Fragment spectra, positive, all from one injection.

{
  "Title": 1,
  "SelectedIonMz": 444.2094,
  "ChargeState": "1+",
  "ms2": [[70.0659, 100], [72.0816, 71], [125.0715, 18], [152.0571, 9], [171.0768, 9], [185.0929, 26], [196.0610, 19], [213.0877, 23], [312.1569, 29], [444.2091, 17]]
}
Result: Likely formula C18H29N5O8 ([M+H]+, ion C18H30N5O8+). Class: Polypeptides. Observed at 0.5 min.
Peak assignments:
m/z 444.2091 C18H30N5O8+ precursor
m/z 312.1569 C14H22N3O5+
m/z 213.0877 C9H13N2O4+
m/z 196.0610 C9H10NO4+
m/z 185.0929 C8H13N2O3+
m/z 171.0768 C7H11N2O3+
m/z 125.0715 C6H9N2O+
m/z 72.0816 C4H10N+
m/z 70.0659 C4H8N+
Ranked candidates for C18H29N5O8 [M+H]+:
CC(C)C(NC(=O)C1CCCN1C(=O)C(N)CC(=O)O)C(=O)NC(CC(N)=O)C(=O)O (in silico), p=0.18
none of these, p=0.82

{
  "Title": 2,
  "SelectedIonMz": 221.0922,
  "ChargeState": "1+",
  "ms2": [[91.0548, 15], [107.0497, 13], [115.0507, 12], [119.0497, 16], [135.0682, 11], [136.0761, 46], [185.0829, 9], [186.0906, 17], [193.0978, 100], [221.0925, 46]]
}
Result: Best ion formula, uncertain: C11H13N2O3+. Observed at 0.7 min.
Peak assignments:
m/z 221.0925 C11H13N2O3+ precursor
m/z 193.0978 C10H13N2O2+ (CO lost)
m/z 136.0761 C8H10NO+ (C3H3NO2 lost)
m/z 135.0682 C8H9NO+•
m/z 119.0497 C8H7O+
m/z 115.0507 C4H7N2O2+
m/z 107.0497 C7H7O+
m/z 91.0548 C7H7+
Ranked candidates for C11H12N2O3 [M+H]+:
O=C1CNC(=O)C(Cc2ccc(O)cc2)N1, p=0.21
none of these, p=0.79

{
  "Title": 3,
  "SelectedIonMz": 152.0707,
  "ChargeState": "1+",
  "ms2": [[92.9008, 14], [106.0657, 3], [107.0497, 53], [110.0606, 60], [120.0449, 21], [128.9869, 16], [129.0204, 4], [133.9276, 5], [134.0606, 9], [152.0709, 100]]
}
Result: Composition C8H10NO2+; not identified further. Observed at 0.8 min.
Peak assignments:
m/z 152.0709 C8H10NO2+ precursor
m/z 134.0606 C8H8NO+ (H2O lost)
m/z 120.0449 C7H6NO+ (CH4O lost)
m/z 110.0606 C6H8NO+ (C2H2O lost)
m/z 107.0497 C7H7O+ (CH3NO lost)
m/z 106.0657 C7H8N+ (CH2O2 lost)

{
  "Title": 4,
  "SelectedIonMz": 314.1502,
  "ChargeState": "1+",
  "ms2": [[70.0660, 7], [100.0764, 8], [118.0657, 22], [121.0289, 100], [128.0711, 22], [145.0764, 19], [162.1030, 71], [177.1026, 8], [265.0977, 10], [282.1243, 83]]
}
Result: Composition C17H20N3O3+; not identified further. Observed at 2.3 min.
Peak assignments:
m/z 282.1243 C16H16N3O2+ (CH4O lost)
m/z 265.0977 C16H13N2O2+ (CH7NO lost)
m/z 177.1026 C10H13N2O+
m/z 162.1030 C9H12N3+
m/z 145.0764 C9H9N2+
m/z 128.0711 C6H10NO2+
m/z 121.0289 C7H5O2+
m/z 118.0657 C8H8N+
m/z 100.0764 C5H10NO+
m/z 70.0660 C4H8N+

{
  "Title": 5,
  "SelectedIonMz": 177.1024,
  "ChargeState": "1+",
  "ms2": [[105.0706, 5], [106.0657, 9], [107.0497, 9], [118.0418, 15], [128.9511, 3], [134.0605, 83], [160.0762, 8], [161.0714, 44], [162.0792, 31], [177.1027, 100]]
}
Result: Likely formula C10H12N2O ([M+H]+, ion C10H13N2O+). Observed at 2.4 min.
Peak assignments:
m/z 177.1027 C10H13N2O+ precursor
m/z 162.0792 C9H10N2O+•
m/z 161.0714 C9H9N2O+ (CH4 lost)
m/z 160.0762 C10H10NO+ (NH3 lost)
m/z 134.0605 C8H8NO+ (C2H5N lost)
m/z 118.0418 C8H6O+•
m/z 107.0497 C7H7O+ (C3H6N2 lost)
m/z 106.0657 C7H8N+ (C3H5NO lost)
m/z 105.0706 C8H9+ (C2H4N2O lost)

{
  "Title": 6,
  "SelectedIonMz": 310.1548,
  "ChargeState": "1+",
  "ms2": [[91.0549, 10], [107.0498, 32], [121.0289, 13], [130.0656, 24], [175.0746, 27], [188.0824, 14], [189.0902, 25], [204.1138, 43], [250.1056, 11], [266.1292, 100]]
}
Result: Likely formula C18H19N3O2 ([M+H]+, ion C18H20N3O2+). Observed at 2.4 min.
Peak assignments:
m/z 266.1292 C16H16N3O+ (C2H4O lost)
m/z 204.1138 C11H14N3O+
m/z 189.0902 C10H11N3O+•
m/z 188.0824 C10H10N3O+
m/z 175.0746 C9H9N3O+•
m/z 130.0656 C9H8N+
m/z 121.0289 C7H5O2+
m/z 107.0498 C7H7O+
m/z 91.0549 C7H7+

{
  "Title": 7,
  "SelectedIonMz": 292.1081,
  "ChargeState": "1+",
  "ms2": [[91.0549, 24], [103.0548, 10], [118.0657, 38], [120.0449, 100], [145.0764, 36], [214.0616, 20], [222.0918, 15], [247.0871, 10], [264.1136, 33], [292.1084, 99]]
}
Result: Composition C17H14N3O2+; not identified further. Observed at 2.4 min.
Peak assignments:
m/z 292.1084 C17H14N3O2+ precursor
m/z 264.1136 C16H14N3O+ (CO lost)
m/z 247.0871 C16H11N2O+ (CH3NO lost)
m/z 222.0918 C15H12NO+ (C2H2N2O lost)
m/z 214.0616 C11H8N3O2+ (C6H6 lost)
m/z 145.0764 C9H9N2+
m/z 120.0449 C7H6NO+
m/z 118.0657 C8H8N+
m/z 103.0548 C8H7+
m/z 91.0549 C7H7+

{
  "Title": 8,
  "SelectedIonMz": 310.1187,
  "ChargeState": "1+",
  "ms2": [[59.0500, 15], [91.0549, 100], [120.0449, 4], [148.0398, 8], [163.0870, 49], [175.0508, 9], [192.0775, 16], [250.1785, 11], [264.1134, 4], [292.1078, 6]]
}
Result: Best ion formula, uncertain: C17H16N3O3+. Observed at 2.5 min.
Peak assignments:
m/z 192.0775 C9H10N3O2+
m/z 175.0508 C9H7N2O2+
m/z 163.0870 C9H11N2O+
m/z 148.0398 C8H6NO2+
m/z 120.0449 C7H6NO+
m/z 91.0549 C7H7+
m/z 59.0500 C3H7O+

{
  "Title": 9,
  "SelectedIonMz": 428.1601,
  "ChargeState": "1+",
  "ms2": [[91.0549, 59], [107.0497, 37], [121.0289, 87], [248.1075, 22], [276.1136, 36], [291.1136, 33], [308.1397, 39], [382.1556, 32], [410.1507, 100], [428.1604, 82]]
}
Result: Likely formula C25H21N3O4 ([M+H]+, ion C25H22N3O4+). Observed at 2.6 min.
Peak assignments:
m/z 428.1604 C25H22N3O4+ precursor
m/z 410.1507 C25H20N3O3+ (H2O lost)
m/z 382.1556 C24H20N3O2+ (CH2O2 lost)
m/z 291.1136 C18H15N2O2+
m/z 276.1136 C17H14N3O+
m/z 248.1075 C17H14NO+
m/z 121.0289 C7H5O2+
m/z 107.0497 C7H7O+
m/z 91.0549 C7H7+
Ranked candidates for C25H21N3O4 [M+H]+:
O=C(Nc1ncc(-c2ccc(O)cc2)nc1Cc1ccccc1)C(O)c1ccc(O)cc1 (in silico), p=0.12
none of these, p=0.88

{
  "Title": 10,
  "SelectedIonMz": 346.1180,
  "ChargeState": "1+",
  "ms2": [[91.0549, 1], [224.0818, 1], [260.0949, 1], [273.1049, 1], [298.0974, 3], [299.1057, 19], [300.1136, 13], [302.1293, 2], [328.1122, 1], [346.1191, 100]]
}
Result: Likely formula C20H15N3O3 ([M+H]+, ion C20H16N3O3+). Observed at 2.6 min.
Peak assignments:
m/z 346.1191 C20H16N3O3+ precursor
m/z 302.1293 C19H16N3O+ (CO2 lost)
m/z 300.1136 C19H14N3O+ (CH2O2 lost)
m/z 299.1057 C19H13N3O+•
m/z 273.1049 C18H13N2O+ (C2H3NO2 lost)
m/z 91.0549 C7H7+

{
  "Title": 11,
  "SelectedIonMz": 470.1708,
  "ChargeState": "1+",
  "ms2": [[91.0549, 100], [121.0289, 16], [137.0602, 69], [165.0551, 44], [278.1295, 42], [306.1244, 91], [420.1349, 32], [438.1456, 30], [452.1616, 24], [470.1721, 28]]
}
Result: Composition C27H24N3O5+; not identified further. Observed at 2.7 min.
Peak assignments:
m/z 470.1721 C27H24N3O5+ precursor
m/z 452.1616 C27H22N3O4+ (H2O lost)
m/z 438.1456 C26H20N3O4+ (CH4O lost)
m/z 420.1349 C26H18N3O3+ (CH6O2 lost)
m/z 306.1244 C18H16N3O2+
m/z 278.1295 C17H16N3O+
m/z 165.0551 C9H9O3+
m/z 137.0602 C8H9O2+
m/z 121.0289 C7H5O2+
m/z 91.0549 C7H7+
Ranked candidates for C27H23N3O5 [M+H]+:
COC(c1ccc(O)cc1)C1(O)N=C2C(Cc3ccccc3)=NC(c3ccc(O)cc3)=CN2C1=O (in silico), p=0.15
COOC1(Cc2ccc(O)cc2)N=C2C(Cc3ccccc3)=NC(c3ccc(O)cc3)=CN2C1=O, p=0.03
none of these, p=0.82

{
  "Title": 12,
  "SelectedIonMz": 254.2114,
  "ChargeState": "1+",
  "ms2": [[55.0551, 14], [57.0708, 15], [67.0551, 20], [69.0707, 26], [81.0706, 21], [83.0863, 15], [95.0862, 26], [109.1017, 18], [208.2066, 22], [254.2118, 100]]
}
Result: Composition C15H28NO2+; not identified further. Observed at 2.7 min.
Peak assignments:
m/z 254.2118 C15H28NO2+ precursor
m/z 208.2066 C14H26N+ (CH2O2 lost)
m/z 109.1017 C8H13+
m/z 95.0862 C7H11+
m/z 83.0863 C6H11+
m/z 81.0706 C6H9+
m/z 69.0707 C5H9+
m/z 67.0551 C5H7+
m/z 57.0708 C4H9+
m/z 55.0551 C4H7+

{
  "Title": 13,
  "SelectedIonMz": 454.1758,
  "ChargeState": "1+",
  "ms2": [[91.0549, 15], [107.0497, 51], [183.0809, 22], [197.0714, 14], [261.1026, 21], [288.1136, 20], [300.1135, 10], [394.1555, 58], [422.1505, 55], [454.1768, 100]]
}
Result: Composition C27H24N3O4+; not identified further. May be an in-source fragment. Observed at 2.8 min.
Peak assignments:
m/z 454.1768 C27H24N3O4+ precursor
m/z 422.1505 C26H20N3O3+ (CH4O lost)
m/z 394.1555 C25H20N3O2+ (C2H4O2 lost)
m/z 300.1135 C19H14N3O+
m/z 288.1136 C18H14N3O+
m/z 261.1026 C17H13N2O+
m/z 197.0714 C12H9N2O+
m/z 183.0809 C13H11O+
m/z 107.0497 C7H7O+
m/z 91.0549 C7H7+

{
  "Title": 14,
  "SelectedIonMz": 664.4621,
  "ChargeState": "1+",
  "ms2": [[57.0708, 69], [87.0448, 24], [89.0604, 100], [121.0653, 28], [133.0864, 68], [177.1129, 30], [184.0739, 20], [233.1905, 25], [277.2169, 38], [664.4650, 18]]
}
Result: Composition C34H66NO11+; not identified further. Observed at 3.0 min.
Peak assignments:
m/z 664.4650 C34H66NO11+ precursor
m/z 277.2169 C18H29O2+
m/z 233.1905 C16H25O+
m/z 184.0739 C9H12O4+•
m/z 177.1129 C8H17O4+
m/z 133.0864 C6H13O3+
m/z 121.0653 C8H9O+
m/z 89.0604 C4H9O2+
m/z 87.0448 C4H7O2+
m/z 57.0708 C4H9+

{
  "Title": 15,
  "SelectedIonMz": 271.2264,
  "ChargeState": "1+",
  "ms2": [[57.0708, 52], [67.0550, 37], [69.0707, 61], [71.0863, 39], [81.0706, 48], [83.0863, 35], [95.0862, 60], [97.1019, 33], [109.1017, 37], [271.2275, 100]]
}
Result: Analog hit: FA 16:1 | [M+H]+ | delta +15.9949 | +O. That gives C16H30O3 ([M+H]+). Reads as an extra oxygen (hydroxylated or oxidized form). Treat the relationship as a lead only. Observed at 3.0 min.
Peak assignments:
m/z 271.2275 C16H31O3+ precursor
m/z 109.1017 C8H13+
m/z 97.1019 C7H13+
m/z 95.0862 C7H11+
m/z 83.0863 C6H11+
m/z 81.0706 C6H9+
m/z 71.0863 C5H11+
m/z 69.0707 C5H9+
m/z 67.0550 C5H7+
m/z 57.0708 C4H9+

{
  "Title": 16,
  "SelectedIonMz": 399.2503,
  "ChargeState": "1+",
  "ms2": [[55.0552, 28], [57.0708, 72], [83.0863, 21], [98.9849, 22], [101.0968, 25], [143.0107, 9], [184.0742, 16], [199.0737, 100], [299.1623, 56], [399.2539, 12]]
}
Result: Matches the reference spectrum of Tri(butoxyethyl)phosphate. Formula C18H39O7P, ion [M+H]+, structure CCCCOCCOP(=O)(OCCOCCCC)OCCOCCCC. Observed at 3.1 min.
Peak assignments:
m/z 399.2539 C18H40O7P+ precursor
m/z 299.1623 C12H28O6P+
m/z 199.0737 C6H16O5P+
m/z 143.0107 C2H8O5P+
m/z 101.0968 C6H13O+
m/z 98.9849 H4O4P+
m/z 83.0863 C6H11+
m/z 57.0708 C4H9+
m/z 55.0552 C4H7+

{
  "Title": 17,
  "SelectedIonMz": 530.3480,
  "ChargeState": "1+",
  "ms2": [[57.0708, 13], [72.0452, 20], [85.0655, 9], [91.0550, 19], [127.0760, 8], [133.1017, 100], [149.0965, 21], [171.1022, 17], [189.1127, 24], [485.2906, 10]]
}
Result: Composition C31H48NO6+; not identified further. Observed at 3.2 min.
Peak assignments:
m/z 485.2906 C29H41O6+ (C2H7N lost)
m/z 189.1127 C9H17O4+
m/z 171.1022 C9H15O3+
m/z 149.0965 C10H13O+
m/z 133.1017 C10H13+
m/z 127.0760 C7H11O2+
m/z 91.0550 C7H7+
m/z 85.0655 C5H9O+
m/z 57.0708 C4H9+

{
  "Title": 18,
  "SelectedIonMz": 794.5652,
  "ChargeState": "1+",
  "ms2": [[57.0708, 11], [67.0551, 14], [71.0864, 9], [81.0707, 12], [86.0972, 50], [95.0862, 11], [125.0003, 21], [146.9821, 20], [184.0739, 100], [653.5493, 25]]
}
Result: Composition C43H82NNaO8P+; not identified further. Another ion of the same compound would help confirm this. Observed at 3.4 min.
Peak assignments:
m/z 653.5493 C41H74NaO4+
m/z 146.9821 C2H5NaO4P+
m/z 95.0862 C7H11+
m/z 86.0972 C5H12N+
m/z 81.0707 C6H9+
m/z 71.0864 C5H11+
m/z 67.0551 C5H7+
m/z 57.0708 C4H9+

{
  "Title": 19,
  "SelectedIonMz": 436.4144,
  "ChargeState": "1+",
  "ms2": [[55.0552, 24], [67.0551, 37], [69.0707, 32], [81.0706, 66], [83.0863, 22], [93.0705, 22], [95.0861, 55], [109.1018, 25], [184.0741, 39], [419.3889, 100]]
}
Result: Formula only (level 4): ion C28H54NO2+; adduct uncertain. Observed at 3.7 min.
Peak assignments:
m/z 419.3889 C28H51O2+ (NH3 lost)
m/z 109.1018 C8H13+
m/z 95.0861 C7H11+
m/z 93.0705 C7H9+
m/z 83.0863 C6H11+
m/z 81.0706 C6H9+
m/z 69.0707 C5H9+
m/z 67.0551 C5H7+
m/z 55.0552 C4H7+

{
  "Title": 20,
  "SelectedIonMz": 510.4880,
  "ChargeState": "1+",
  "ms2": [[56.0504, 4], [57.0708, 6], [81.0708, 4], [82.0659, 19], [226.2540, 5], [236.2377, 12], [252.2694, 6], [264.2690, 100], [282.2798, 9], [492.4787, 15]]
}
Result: Level 3: Cer 18:1;O2/14:0 | C32H63NO3 | [M+H]+. Observed at 3.9 min.
Peak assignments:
m/z 492.4787 C32H62NO2+ (H2O lost)
m/z 282.2798 C18H36NO+
m/z 264.2690 C18H34N+
m/z 252.2694 C17H34N+
m/z 236.2377 C16H30N+
m/z 226.2540 C15H32N+
m/z 82.0659 C5H8N+
m/z 81.0708 C6H9+
m/z 57.0708 C4H9+
m/z 56.0504 C3H6N+

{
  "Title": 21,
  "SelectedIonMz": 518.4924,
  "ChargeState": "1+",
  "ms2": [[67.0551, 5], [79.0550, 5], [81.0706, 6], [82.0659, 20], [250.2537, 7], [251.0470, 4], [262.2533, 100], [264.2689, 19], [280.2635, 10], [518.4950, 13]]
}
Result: Composition C34H64NO2+; not identified further. Class: Sphingolipids. Observed at 3.9 min.
Peak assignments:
m/z 518.4950 C34H64NO2+ precursor
m/z 262.2533 C18H32N+
m/z 250.2537 C17H32N+
m/z 82.0659 C5H8N+
m/z 81.0706 C6H9+
m/z 79.0550 C6H7+
m/z 67.0551 C5H7+

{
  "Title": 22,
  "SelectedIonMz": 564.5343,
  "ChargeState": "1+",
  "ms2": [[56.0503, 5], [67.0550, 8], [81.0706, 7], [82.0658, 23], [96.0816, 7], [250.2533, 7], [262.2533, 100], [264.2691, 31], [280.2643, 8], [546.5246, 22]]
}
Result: Level 3: Cer 36:2;O2 | C36H69NO3 | [M+H]+. Observed at 4.2 min.
Peak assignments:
m/z 280.2643 C18H34NO+
m/z 264.2691 C18H34N+
m/z 262.2533 C18H32N+
m/z 250.2533 C17H32N+
m/z 96.0816 C6H10N+
m/z 82.0658 C5H8N+
m/z 81.0706 C6H9+
m/z 67.0550 C5H7+
m/z 56.0503 C3H6N+

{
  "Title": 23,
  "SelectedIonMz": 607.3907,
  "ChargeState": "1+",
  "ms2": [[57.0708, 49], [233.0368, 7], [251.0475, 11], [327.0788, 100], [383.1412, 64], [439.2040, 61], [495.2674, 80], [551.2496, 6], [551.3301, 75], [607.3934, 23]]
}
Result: Likely formula C38H55O4P ([M+H]+, ion C38H56O4P+). Class: Organic phosphoric acids and derivatives. Observed at 4.4 min.
Peak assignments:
m/z 607.3934 C38H56O4P+ precursor
m/z 551.3301 C34H48O4P+ (C4H8 lost)
m/z 495.2674 C30H40O4P+
m/z 439.2040 C26H32O4P+
m/z 383.1412 C22H24O4P+
m/z 327.0788 C18H16O4P+
m/z 251.0475 C12H12O4P+
m/z 233.0368 C12H10O3P+
m/z 57.0708 C4H9+
Ranked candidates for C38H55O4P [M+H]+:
CC(C)(C)c1ccc(OP(=O)(Oc2ccc(C(C)(C)C)cc2C(C)(C)C)Oc2ccc(C(C)(C)C)cc2C(C)(C)C)cc1 (in silico), p=0.15
(2-tert-butylphenyl) bis(2,4-ditert-butylphenyl) phosphate, CC(C)(C)c1ccc(OP(=O)(Oc2ccccc2C(C)(C)C)Oc2ccc(C(C)(C)C)cc2C(C)(C)C)c(C(C)(C)C)c1, p=0.14
none of these, p=0.71

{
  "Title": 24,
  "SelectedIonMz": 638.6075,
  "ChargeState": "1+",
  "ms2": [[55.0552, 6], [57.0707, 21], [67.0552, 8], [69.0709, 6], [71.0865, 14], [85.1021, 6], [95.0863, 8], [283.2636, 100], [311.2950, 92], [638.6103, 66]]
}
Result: Composition C40H80NO4+; not identified further. Observed at 4.5 min.
Peak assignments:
m/z 638.6103 C40H80NO4+ precursor
m/z 311.2950 C20H39O2+
m/z 283.2636 C18H35O2+
m/z 95.0863 C7H11+
m/z 85.1021 C6H13+
m/z 71.0865 C5H11+
m/z 69.0709 C5H9+
m/z 67.0552 C5H7+
m/z 57.0707 C4H9+
m/z 55.0552 C4H7+

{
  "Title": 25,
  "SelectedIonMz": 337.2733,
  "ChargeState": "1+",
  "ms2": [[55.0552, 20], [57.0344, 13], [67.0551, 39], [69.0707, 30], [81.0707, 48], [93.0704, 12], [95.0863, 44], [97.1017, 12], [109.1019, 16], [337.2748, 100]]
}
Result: Lipid MG 18:2 (C21H38O4, [M+H-H2O]+); chains and positions are not fixed. Observed at 4.6 min.
Peak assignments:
m/z 337.2748 C21H37O3+ precursor
m/z 109.1019 C8H13+
m/z 97.1017 C7H13+
m/z 95.0863 C7H11+
m/z 93.0704 C7H9+
m/z 81.0707 C6H9+
m/z 69.0707 C5H9+
m/z 67.0551 C5H7+
m/z 57.0344 C3H5O+
m/z 55.0552 C4H7+

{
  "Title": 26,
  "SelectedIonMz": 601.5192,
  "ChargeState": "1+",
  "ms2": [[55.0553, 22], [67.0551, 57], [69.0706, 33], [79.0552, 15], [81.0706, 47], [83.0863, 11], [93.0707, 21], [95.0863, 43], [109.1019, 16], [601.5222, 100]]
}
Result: Composition C39H69O4+; not identified further. Class: Glycerolipids. Observed at 4.7 min.
Peak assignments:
m/z 601.5222 C39H69O4+ precursor
m/z 109.1019 C8H13+
m/z 95.0863 C7H11+
m/z 93.0707 C7H9+
m/z 83.0863 C6H11+
m/z 81.0706 C6H9+
m/z 79.0552 C6H7+
m/z 69.0706 C5H9+
m/z 67.0551 C5H7+
m/z 55.0553 C4H7+

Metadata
Organism: Mus musculus
MS platform: Q Exactive Plus
Health: healthy
Latitude and longitude as deposited: 35.19 N, 97.44 W
Extract: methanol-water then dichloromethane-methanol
Material: lung tissue
Treatment: uninfected control
Method: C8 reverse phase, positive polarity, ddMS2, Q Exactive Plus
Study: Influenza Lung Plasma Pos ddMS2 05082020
